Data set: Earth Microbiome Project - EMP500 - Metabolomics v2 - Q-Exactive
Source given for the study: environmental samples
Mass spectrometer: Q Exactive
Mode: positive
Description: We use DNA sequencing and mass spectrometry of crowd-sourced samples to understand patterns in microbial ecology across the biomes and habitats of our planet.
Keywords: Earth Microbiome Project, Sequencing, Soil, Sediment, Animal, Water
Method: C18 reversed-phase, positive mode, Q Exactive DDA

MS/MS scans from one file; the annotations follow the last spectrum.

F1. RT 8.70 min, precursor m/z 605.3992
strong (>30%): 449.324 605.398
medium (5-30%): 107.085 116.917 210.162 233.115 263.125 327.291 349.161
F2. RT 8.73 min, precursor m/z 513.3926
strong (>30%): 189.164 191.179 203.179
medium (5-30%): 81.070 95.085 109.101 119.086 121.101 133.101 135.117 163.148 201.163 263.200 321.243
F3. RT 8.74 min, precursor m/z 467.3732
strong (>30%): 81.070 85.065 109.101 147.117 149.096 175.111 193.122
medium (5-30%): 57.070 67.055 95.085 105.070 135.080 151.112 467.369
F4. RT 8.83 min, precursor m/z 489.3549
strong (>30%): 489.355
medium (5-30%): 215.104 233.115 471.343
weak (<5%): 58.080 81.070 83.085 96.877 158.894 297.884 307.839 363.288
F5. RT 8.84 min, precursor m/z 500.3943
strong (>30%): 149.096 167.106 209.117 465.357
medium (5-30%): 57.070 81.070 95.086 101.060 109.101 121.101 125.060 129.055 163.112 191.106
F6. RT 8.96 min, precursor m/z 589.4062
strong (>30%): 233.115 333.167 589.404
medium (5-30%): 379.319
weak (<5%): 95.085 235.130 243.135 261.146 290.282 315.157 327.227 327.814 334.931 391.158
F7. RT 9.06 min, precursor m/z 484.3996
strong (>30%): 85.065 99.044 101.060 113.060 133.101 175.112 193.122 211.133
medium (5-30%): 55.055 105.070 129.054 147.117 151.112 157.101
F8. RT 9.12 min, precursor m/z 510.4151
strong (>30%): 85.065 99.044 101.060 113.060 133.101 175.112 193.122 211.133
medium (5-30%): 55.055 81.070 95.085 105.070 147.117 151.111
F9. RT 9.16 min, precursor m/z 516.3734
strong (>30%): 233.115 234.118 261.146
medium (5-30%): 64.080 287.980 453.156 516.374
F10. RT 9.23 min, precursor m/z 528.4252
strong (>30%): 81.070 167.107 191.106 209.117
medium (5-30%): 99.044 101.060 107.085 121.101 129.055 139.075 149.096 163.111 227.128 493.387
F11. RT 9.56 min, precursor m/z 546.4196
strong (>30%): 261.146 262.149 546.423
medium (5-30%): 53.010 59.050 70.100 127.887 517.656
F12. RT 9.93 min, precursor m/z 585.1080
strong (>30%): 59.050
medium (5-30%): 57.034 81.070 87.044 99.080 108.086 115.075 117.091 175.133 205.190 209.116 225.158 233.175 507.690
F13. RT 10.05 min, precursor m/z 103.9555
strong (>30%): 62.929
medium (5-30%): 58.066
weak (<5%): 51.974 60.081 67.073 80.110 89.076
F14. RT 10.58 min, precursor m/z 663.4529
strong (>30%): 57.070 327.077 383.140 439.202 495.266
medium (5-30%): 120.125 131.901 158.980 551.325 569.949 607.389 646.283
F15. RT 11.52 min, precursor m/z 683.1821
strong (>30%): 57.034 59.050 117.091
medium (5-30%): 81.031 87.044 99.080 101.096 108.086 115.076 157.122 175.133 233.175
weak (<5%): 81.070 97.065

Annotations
F1 (605.3992): Unknown.
F2 (513.3926): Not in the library, but it fragments like Ursolic acid 3-acetate (CC(=O)OC1CCC2(C)C(CCC3(C)C2CC=C2C4C(C)C(C)CCC4(C(=O)O)CCC23C)C1(C)C) offset by +14.0157 = +CH2. Ion C33H53O4+, neutral C33H52O4. The formula is firmer than the structure.
Peak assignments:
- 81.070 = C6H9+
- 95.085 = C7H11+
- 109.101 = C8H13+
- 119.086 = C9H11+
- 133.101 = C10H13+
- 135.117 = C10H15+
- 163.148 = C12H19+
- 189.164 = C14H21+
- 191.179 = C14H23+
- 201.163 = C15H21+
- 203.179 = C15H23+
- 263.200 = C17H27O2+
F3 (467.3732): C28H51O5+; most likely C28H50O5 as [M+H]+. No structure assigned. This ion alone may not settle the call.
Peak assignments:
- 57.070 = C4H9+
- 67.055 = C5H7+
- 81.070 = C6H9+
- 85.065 = C5H9O+
- 95.085 = C7H11+
- 105.070 = C8H9+
- 109.101 = C8H13+
- 135.080 = C9H11O+
- 147.117 = C11H15+
- 149.096 = C10H13O+
- 151.112 = C10H15O+
- 175.111 = C12H15O+
- 193.122 = C12H17O2+
- 467.369 = C28H51O5+ precursor
F4 (489.3549): C28H50NaO5+; most likely C28H50O5 as [M+Na]+. No structure assigned.
Peak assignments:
- 81.070 = C6H9+
- 83.085 = C6H11+
- 215.104 = C12H16NaO2+
- 233.115 = C12H18NaO3+
- 363.288 = C21H40NaO3+
- 471.343 = C28H48NaO4+ (loss of H2O)
- 489.355 = C28H50NaO5+ precursor
F5 (500.3943): C28H54NO6+; most likely C28H50O6 as [M+NH4]+. No structure assigned. (p = 0.97).
Peak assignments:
- 57.070 = C4H9+
- 81.070 = C6H9+
- 95.086 = C7H11+
- 101.060 = C5H9O2+
- 109.101 = C8H13+
- 125.060 = C7H9O2+
- 129.055 = C6H9O3+
- 149.096 = C10H13O+
- 163.112 = C11H15O+
- 167.106 = C10H15O2+
- 209.117 = C12H17O3+
- 465.357 = C28H49O5+ (loss of H2O + NH3)
F6 (589.4062): No annotation.
F7 (484.3996): The ion is C28H54NO5+.
Peak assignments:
- 55.055 = C4H7+
- 85.065 = C5H9O+
- 99.044 = C5H7O2+
- 101.060 = C5H9O2+
- 105.070 = C8H9+
- 113.060 = C6H9O2+
- 129.054 = C6H9O3+
- 133.101 = C10H13+
- 147.117 = C11H15+
- 151.112 = C10H15O+
- 157.101 = C12H13+
- 175.112 = C12H15O+
- 193.122 = C12H17O2+
- 211.133 = C12H19O3+
F8 (510.4151): The ion is C30H56NO5+.
Peak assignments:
- 55.055 = C4H7+
- 81.070 = C6H9+
- 85.065 = C5H9O+
- 95.085 = C7H11+
- 99.044 = C5H7O2+
- 101.060 = C5H9O2+
- 105.070 = C8H9+
- 113.060 = C6H9O2+
- 133.101 = C10H13+
- 147.117 = C11H15+
- 151.111 = C10H15O+
- 175.112 = C12H15O+
- 193.122 = C12H17O2+
- 211.133 = C12H19O3+
F9 (516.3734): Unknown.
F10 (528.4252): C30H58NO6+; most likely C30H54O6 as [M+NH4]+. No structure assigned.
Peak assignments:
- 81.070 = C6H9+
- 99.044 = C5H7O2+
- 101.060 = C5H9O2+
- 107.085 = C8H11+
- 129.055 = C6H9O3+
- 139.075 = C8H11O2+
- 149.096 = C10H13O+
- 163.111 = C11H15O+
- 167.107 = C10H15O2+
- 191.106 = C12H15O2+
- 209.117 = C12H17O3+
- 227.128 = C12H19O4+
F11 (546.4196): No annotation.
F12 (585.1080): Ion C24H25O17+; neutral C24H24O17, RDBE 13; structure open.
Peak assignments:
- 57.034 = C3H5O+
- 59.050 = C3H7O+
- 81.070 = C6H9+
- 87.044 = C4H7O2+
- 99.080 = C6H11O+
- 115.075 = C6H11O2+
- 117.091 = C6H13O2+
F13 (103.9555): No confident match or formula.
F14 (663.4529): Not annotated.
F15 (683.1821): Level 4: C30H34O18 | [M+H]+.
Peak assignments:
- 57.034 = C3H5O+
- 59.050 = C3H7O+
- 81.070 = C6H9+
- 87.044 = C4H7O2+
- 99.080 = C6H11O+
- 101.096 = C6H13O+
- 115.076 = C6H11O2+
- 117.091 = C6H13O2+
- 157.122 = C9H17O2+
- 175.133 = C9H19O3+
- 233.175 = C12H25O4+
